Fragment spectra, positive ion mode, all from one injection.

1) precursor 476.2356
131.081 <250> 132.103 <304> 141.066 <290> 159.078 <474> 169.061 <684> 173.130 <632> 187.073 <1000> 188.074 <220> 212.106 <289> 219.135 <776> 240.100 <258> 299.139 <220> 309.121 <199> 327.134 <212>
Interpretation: Ion C19H34N5O9+, likely [M+H]+ of C19H33N5O9; structure open. Class: Carboxylic acids and derivatives. Confidence 0.97. RT 2.3 min.
Annotated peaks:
309.121 C12H21O9+
240.100 C10H14N3O4+
219.135 C9H19N2O4+
187.073 C7H11N2O4+
173.130 C8H17N2O2+
169.061 C7H9N2O3+
159.078 C6H11N2O3+
132.103 C6H14NO2+

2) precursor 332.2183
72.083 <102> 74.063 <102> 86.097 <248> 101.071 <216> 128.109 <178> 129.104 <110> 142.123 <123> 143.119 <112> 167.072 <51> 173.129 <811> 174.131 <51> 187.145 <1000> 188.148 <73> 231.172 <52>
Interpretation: Ion C15H30N3O5+, likely [M+H]+ of C15H29N3O5; structure open. Confidence 0.95. RT 2.7 min.
Annotated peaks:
231.172 C11H23N2O3+
187.145 C9H19N2O2+
173.129 C8H17N2O2+
167.072 C9H11O3+
143.119 C7H15N2O+
142.123 C8H16NO+
128.109 C7H14NO+
101.071 C4H9N2O+
86.097 C5H12N+
Candidates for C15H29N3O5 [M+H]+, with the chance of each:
0.13 Thr-Val-Ile, CCC(C)C(NC(=O)C(NC(=O)C(N)C(C)O)C(C)C)C(=O)O
0.11 Thr-Val-Leu, CC(C)CC(NC(=O)C(NC(=O)C(N)C(C)O)C(C)C)C(=O)O
0.76 none of these

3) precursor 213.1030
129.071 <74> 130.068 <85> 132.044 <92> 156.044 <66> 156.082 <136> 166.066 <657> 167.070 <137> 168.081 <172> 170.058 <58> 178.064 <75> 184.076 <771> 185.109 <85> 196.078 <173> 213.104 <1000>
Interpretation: Level 4: C13H12N2O | [M+H]+. RT 2.7 min.
Annotated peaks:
213.104 C13H13N2O+ precursor
196.078 C13H10NO+
185.109 C12H13N2+
184.076 C12H10NO+
168.081 C12H10N+
166.066 C12H8N+
156.082 C11H10N+
156.044 C10H6NO+
129.071 C10H9+

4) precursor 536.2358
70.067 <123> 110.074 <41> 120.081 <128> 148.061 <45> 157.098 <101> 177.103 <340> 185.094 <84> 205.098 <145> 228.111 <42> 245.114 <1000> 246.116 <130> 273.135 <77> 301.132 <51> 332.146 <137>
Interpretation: Ion C24H34N5O9+, likely [M+H]+ of C24H33N5O9; structure open. Confidence 0.98. RT 2.7 min.
Annotated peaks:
332.146 C13H22N3O7+
301.132 C15H17N4O3+
245.114 C10H17N2O5+
228.111 C8H14N5O3+
205.098 C11H13N2O2+
185.094 C8H13N2O3+
177.103 C10H13N2O+
157.098 C7H13N2O2+
148.061 C5H10NO4+
120.081 C8H10N+
Candidates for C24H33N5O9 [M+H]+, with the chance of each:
0.22 NCC(=O)NC(Cc1ccccc1)C(=O)NC(CO)C(=O)N1CCCC1C(=O)NC(CCC(=O)O)C(=O)O (in silico)
0.78 none of these

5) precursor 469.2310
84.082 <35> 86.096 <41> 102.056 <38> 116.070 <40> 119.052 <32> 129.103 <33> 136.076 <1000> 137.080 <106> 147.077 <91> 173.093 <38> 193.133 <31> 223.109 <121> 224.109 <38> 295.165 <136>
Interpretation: Ion C21H33N4O8+, likely [M+H]+ of C21H32N4O8; structure open. Class: Polypeptides. Confidence 0.92. RT 2.9 min.
Annotated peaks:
223.109 C11H15N2O3+
147.077 C5H11N2O3+
136.076 C8H10NO+
86.096 C5H12N+

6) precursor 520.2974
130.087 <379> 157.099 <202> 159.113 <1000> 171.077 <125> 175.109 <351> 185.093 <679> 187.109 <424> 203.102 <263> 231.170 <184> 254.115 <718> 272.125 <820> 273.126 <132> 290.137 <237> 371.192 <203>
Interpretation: Ion C22H42N5O9+, likely [M+H]+ of C22H41N5O9; structure open. Class: Carboxylic acids and derivatives. Confidence 0.97. RT 2.9 min.
Annotated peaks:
290.137 C11H20N3O6+
272.125 C11H18N3O5+
254.115 C11H16N3O4+
187.109 C8H15N2O3+
185.093 C8H13N2O3+
175.109 C7H15N2O3+
171.077 C7H11N2O3+
159.113 C7H15N2O2+
157.099 C7H13N2O2+
130.087 C6H12NO2+

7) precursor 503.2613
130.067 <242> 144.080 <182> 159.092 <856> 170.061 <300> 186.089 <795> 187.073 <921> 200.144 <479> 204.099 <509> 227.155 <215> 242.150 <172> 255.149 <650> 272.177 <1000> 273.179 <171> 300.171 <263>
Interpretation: Ion C24H35N6O6+, likely [M+H]+ of C24H34N6O6; structure open. Class: Polypeptides. Confidence 0.99. RT 3.0 min.
Annotated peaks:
272.177 C16H22N3O+
227.155 C15H19N2+
204.099 C7H14N3O4+
200.144 C14H18N+
186.089 C7H12N3O3+
170.061 C11H8NO+
159.092 C10H11N2+
130.067 C9H8N+
Candidates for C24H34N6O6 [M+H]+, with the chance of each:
0.14 CC(C)CC(NC(=O)C(N)Cc1c[nH]c2ccccc12)C(=O)NC(CCC(N)=O)C(=O)NCC(=O)O (in silico)
0.05 CCC(C)C(NC(=O)C(N)Cc1c[nH]c2ccccc12)C(=O)NC(CCC(N)=O)C(=O)NCC(=O)O (in silico)
0.81 none of these

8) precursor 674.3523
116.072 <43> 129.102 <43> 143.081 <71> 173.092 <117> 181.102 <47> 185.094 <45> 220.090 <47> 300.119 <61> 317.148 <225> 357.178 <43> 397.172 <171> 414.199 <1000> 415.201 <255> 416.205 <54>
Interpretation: No annotation. RT 3.1 min.

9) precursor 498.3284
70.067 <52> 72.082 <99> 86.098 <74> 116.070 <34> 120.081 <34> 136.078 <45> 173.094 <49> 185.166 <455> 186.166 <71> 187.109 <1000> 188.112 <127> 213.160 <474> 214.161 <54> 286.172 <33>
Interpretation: Ion C24H44N5O6+, likely [M+H]+ of C24H43N5O6; structure open. Confidence 0.93. RT 3.2 min.
Annotated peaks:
187.109 C8H15N2O3+
185.166 C10H21N2O+
173.094 C7H13N2O3+
86.098 C5H12N+
72.082 C4H10N+
70.067 C4H8N+

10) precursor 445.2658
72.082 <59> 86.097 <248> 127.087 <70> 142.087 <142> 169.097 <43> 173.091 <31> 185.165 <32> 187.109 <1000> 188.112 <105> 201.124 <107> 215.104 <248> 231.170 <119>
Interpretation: Ion C20H37N4O7+, likely [M+H]+ of C20H36N4O7; structure open. Class: Polypeptides. Confidence 0.98. RT 3.2 min.
Annotated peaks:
231.170 C11H23N2O3+
215.104 C9H15N2O4+
201.124 C9H17N2O3+
187.109 C8H15N2O3+
142.087 C7H12NO2+
127.087 C6H11N2O+
86.097 C5H12N+
Candidates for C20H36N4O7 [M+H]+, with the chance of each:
0.16 CC(C)CC(NC(=O)C(NC(=O)C(N)CC(=O)O)C(C)C)C(=O)NC(C(=O)O)C(C)C (in silico)
0.05 CCC(C)C(NC(=O)C(NC(=O)C(N)CC(=O)O)C(C)C)C(=O)NC(C(=O)O)C(C)C (in silico)
0.79 none of these

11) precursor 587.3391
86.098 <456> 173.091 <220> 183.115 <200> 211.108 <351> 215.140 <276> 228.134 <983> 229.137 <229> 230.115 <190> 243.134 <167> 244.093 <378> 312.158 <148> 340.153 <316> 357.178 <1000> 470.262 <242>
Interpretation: Ion C26H47N6O9+, likely [M+H]+ of C26H46N6O9; structure open. Confidence 0.97. RT 3.3 min.
Annotated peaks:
470.262 C21H36N5O7+
357.178 C15H25N4O6+
340.153 C15H22N3O6+
312.158 C14H22N3O5+
243.134 C11H19N2O4+
230.115 C9H16N3O4+
228.134 C8H16N6O2+•
215.140 C10H19N2O3+
211.108 C10H15N2O3+
183.115 C9H15N2O2+

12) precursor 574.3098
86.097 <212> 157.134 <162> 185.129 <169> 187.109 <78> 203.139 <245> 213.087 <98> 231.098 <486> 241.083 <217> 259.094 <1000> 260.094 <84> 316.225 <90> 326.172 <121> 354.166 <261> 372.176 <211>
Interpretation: Ion C25H44N5O10+, likely [M+H]+ of C25H43N5O10; structure open. Confidence 0.97. RT 3.4 min.
Annotated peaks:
372.176 C11H26N5O9+
326.172 C15H24N3O5+
316.225 C15H30N3O4+
259.094 C10H15N2O6+
241.083 C10H13N2O5+
231.098 C9H15N2O5+
213.087 C9H13N2O4+
187.109 C8H15N2O3+
185.129 C9H17N2O2+
157.134 C8H17N2O+
86.097 C5H12N+

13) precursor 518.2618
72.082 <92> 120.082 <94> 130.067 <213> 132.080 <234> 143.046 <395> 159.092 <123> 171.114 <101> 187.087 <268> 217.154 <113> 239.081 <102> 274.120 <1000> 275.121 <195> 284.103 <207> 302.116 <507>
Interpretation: Ion C25H36N5O7+, likely [M+H]+ of C25H35N5O7; structure open. Class: Polypeptides. Confidence 0.96. RT 3.6 min.
Annotated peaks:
302.116 C15H16N3O4+
284.103 C15H14N3O3+
274.120 C14H16N3O3+
187.087 C11H11N2O+
171.114 C8H15N2O2+
159.092 C10H11N2+
143.046 C5H7N2O3+
130.067 C9H8N+
120.082 C8H10N+
Candidates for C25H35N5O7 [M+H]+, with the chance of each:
0.16 CC(C)C(NC(=O)C(NC(=O)C(Cc1c[nH]c2ccccc12)NC(=O)C(N)CC(=O)O)C(C)C)C(=O)O (in silico)
0.84 none of these

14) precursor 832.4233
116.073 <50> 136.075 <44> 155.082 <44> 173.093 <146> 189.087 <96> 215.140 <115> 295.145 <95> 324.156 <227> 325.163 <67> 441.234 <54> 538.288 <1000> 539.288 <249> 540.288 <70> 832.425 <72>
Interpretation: Ion C43H58N7O10+, likely [M+H]+ of C43H57N7O10; structure open. Confidence 0.90. RT 3.7 min.
Annotated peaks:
832.425 C43H58N7O10+ precursor
215.140 C10H19N2O3+
173.093 C7H13N2O3+
155.082 C7H11N2O2+
Candidates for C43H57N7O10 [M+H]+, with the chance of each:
0.18 CC(C)C(NC(=O)C1CCCN1C(=O)C(CCC(=O)O)NC(=O)C1CCCN1C(=O)C1CCCN1C(=O)C(Cc1ccccc1)NC(=O)C(N)Cc1ccccc1)C(=O)O (in silico)
0.82 none of these

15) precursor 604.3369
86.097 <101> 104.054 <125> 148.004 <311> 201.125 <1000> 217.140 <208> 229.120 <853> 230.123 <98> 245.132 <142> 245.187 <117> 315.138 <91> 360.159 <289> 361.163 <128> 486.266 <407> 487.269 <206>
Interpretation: Ion C27H50N5O8S+, likely [M+H]+ of C27H49N5O8S; structure open. Class: Carboxylic acids and derivatives. Confidence 0.97. RT 4.1 min.
Annotated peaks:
486.266 C23H40N3O6S+
245.187 C12H25N2O3+
229.120 C10H17N2O4+
201.125 C9H17N2O3+
104.054 C4H10NS+
86.097 C5H12N+

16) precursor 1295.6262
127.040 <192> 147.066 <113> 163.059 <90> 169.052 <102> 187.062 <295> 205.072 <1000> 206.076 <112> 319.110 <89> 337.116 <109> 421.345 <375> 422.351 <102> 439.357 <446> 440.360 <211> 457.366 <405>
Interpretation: Composition C61H99O29+; not identified further. Confidence 0.98. RT 4.2 min.
Annotated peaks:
439.357 C30H47O2+
337.116 C13H21O10+
205.072 C8H13O6+
187.062 C8H11O5+
147.066 C6H11O4+
127.040 C6H7O3+

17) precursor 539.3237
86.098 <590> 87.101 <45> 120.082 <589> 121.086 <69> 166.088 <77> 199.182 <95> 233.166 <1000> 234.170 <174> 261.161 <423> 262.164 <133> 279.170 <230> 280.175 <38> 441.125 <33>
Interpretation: Ion C30H43N4O5+, likely [M+H]+ of C30H42N4O5; structure open. Confidence 1.00. RT 4.3 min.
Annotated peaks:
279.170 C15H23N2O3+
261.161 C15H21N2O2+
233.166 C14H21N2O+
199.182 C11H23N2O+
166.088 C9H12NO2+
120.082 C8H10N+
86.098 C5H12N+

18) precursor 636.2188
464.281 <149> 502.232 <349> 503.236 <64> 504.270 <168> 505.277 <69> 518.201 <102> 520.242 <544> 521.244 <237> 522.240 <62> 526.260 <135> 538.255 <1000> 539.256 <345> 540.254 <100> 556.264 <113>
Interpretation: Unknown. RT 4.5 min.

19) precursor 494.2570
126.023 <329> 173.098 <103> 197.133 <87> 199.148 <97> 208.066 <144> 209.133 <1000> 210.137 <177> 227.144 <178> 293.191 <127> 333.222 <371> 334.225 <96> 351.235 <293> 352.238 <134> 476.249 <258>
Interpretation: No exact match. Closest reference: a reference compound, CC(CCC(=O)NCCS(=O)(=O)O)C1CCC2C3C=CC4CC(=O)CCC4(C)C3CC(O)C12C ([M+H]+ 496.2727), shifted by -2.0157 (-H2). That gives C26H39NO6S ([M+H]+). The scaffold is a hypothesis. RT 4.5 min.
Annotated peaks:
476.249 C26H38NO5S+
351.235 C24H31O2+
333.222 C24H29O+
227.144 C16H19O+
209.133 C16H17+
208.066 C7H14NO4S+
197.133 C15H17+
173.098 C12H13O+
126.023 C2H8NO3S+

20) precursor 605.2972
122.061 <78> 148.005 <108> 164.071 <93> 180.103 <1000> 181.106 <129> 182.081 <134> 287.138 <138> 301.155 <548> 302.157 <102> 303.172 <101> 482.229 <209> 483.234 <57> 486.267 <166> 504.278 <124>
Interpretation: Ion C33H41N4O7+, likely [M+H]+ of C33H40N4O7; structure open. Class: Tetrapyrroles and derivatives. Confidence 0.92. RT 4.5 min.
Annotated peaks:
504.278 C31H38NO5+
486.267 C31H36NO4+
482.229 C26H32N3O6+
303.172 C17H23N2O3+
301.155 C17H21N2O3+
180.103 C10H14NO2+
164.071 C9H10NO2+
122.061 C7H8NO+

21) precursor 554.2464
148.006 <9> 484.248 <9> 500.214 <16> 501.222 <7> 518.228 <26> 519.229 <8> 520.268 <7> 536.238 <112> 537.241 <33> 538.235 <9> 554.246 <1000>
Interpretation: Formula only (level 4): C27H33FN7O3P, [M+H]+. RT 4.6 min.

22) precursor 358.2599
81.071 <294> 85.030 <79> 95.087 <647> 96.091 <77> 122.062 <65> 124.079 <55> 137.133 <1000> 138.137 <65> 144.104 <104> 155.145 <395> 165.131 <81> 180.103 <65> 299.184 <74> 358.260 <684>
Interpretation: Composition C19H36NO5+; not identified further. Confidence 1.00. RT 4.7 min.
Annotated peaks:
358.260 C19H36NO5+ precursor
180.103 C10H14NO2+
155.145 C10H19O+
137.133 C10H17+
122.062 C7H8NO+
95.087 C7H11+
81.071 C6H9+

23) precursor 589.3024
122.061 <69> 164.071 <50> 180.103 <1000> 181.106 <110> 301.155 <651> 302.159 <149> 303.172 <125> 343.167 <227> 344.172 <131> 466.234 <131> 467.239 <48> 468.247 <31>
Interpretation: Ion C33H41N4O6+, likely [M+H]+ of C33H40N4O6; structure open. Class: Tetrapyrroles and derivatives. Confidence 0.99. RT 5.4 min.
Annotated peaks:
466.234 C26H32N3O5+
344.172 C14H24N4O6+•
343.167 C19H23N2O4+
303.172 C17H23N2O3+
301.155 C17H21N2O3+
180.103 C10H14NO2+
164.071 C9H10NO2+
122.061 C7H8NO+
Candidates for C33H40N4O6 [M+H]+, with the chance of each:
0.40 C=CC1=C(C)C(Cc2[nH]c(Cc3[nH]c(CC4NC(=O)C(C)=C4C=C)c(C)c3CCC(=O)O)c(CCC(=O)O)c2C)NC1=O
0.03 C=CC1=C(C)C(Cc2[nH]c(Cc3[nH]c(CC4NC(=O)C(C=C)=C4C)c(C)c3CCC(=O)O)c(CCC(=O)O)c2C)NC1=O (in silico)
0.57 none of these

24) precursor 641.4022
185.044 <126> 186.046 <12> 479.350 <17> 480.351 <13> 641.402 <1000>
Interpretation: Ion C36H58NaO8+, likely [M+Na]+ of C36H58O8; structure open. Class: Prenol lipids. Confidence 0.97. RT 6.4 min.
Annotated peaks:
641.402 C36H58NaO8+ precursor
479.350 C30H48NaO3+
185.044 C6H10NaO5+
Candidates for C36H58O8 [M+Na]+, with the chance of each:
0.19 CC1(C)CCC2(C(=O)OC3OC(CO)C(O)C(O)C3O)CCC3(C)C(=CCC4C5(C)CCC(O)C(C)(C)C5CCC43C)C2C1
0.12 CC1CCC2(C(=O)OC3OC(CO)C(O)C(O)C3O)CCC3(C)C(=CCC4C5(C)CCC(O)C(C)(C)C5CCC43C)C2C1C
0.04 CC1CCC2(C(=O)OC3OC(CO)C(O)C(O)C3O)CCC3(C)C(=CCC4C5(C)CCCC(C)(C)C5CCC43C)C2C1(C)O
0.04 Clavaric acid, CC(CCC(O)C(C)(C)O)C1CCC2(C)C3=C(CCC12C)C1(C)CC(OC(=O)CC(C)(O)CC(=O)O)C(=O)C(C)(C)C1CC3
0.61 none of these

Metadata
Source: Acinonyx jubatus
MS platform: maXis
Study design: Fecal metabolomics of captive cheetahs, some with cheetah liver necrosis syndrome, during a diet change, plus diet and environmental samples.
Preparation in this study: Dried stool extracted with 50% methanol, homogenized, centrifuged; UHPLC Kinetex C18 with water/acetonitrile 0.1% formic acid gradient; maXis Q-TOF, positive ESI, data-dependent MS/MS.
Run details: time: day 21 of diet change; health: healthy; material: feces
Dataset: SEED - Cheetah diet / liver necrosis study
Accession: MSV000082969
